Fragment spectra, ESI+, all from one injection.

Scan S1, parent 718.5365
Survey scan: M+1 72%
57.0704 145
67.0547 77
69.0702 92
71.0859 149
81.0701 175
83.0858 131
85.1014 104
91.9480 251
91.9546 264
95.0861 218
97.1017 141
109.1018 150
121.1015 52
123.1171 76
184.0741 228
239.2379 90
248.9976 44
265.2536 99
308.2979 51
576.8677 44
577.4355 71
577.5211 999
Composition C39H77NO8P+; not identified further. Class: Glycerophospholipids. Estimated probability 0.99. tR 11.2 min. CE 27.5.
Peak assignments: 57.0704: C4H9+ | 67.0547: C5H7+ | 69.0702: C5H9+ | 71.0859: C5H11+ | 81.0701: C6H9+ | 83.0858: C6H11+ | 85.1014: C6H13+ | 95.0861: C7H11+ | 97.1017: C7H13+ | 109.1018: C8H13+ | 121.1015: C9H13+ | 123.1171: C9H15+ | 184.0741: C5H15NO4P+ | 239.2379: C16H31O+ | 265.2536: C18H33O+ | 308.2979: C20H38NO+ | 577.5211: C37H69O4+

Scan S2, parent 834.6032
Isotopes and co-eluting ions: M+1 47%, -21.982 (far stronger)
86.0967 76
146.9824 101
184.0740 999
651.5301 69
Lipid PC 40:6 (C48H84NO8P, [M+H]+); chains and positions are not fixed. Estimated probability 0.95. tR 11.2 min. CE 27.5.
Peak assignments: 86.0967: C5H12N+ | 184.0740: C5H15NO4P+

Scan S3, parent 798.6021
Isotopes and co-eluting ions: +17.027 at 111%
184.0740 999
Composition C45H85NO8P+; not identified further. Class: Glycerophospholipids. Estimated probability 1.00. tR 11.3 min. CE 27.5.
Peak assignments: 184.0740: C5H15NO4P+

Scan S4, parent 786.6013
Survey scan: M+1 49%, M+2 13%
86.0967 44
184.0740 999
[M+H]+ of PC 36:2, C44H84NO8P (rule-based lipid annotation). tR 11.3 min. CE 27.5.
Peak assignments: 86.0967: C5H12N+ | 184.0740: C5H15NO4P+

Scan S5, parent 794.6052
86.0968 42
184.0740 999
Level 3: PC O-38:5 | C46H84NO7P | [M+H]+. tR 11.2 min. CE 27.5.
Peak assignments: 86.0968: C5H12N+ | 184.0740: C5H15NO4P+

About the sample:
Instrument: Thermo Q Exactive Orbitrap
Run type: pooled QC
Sample: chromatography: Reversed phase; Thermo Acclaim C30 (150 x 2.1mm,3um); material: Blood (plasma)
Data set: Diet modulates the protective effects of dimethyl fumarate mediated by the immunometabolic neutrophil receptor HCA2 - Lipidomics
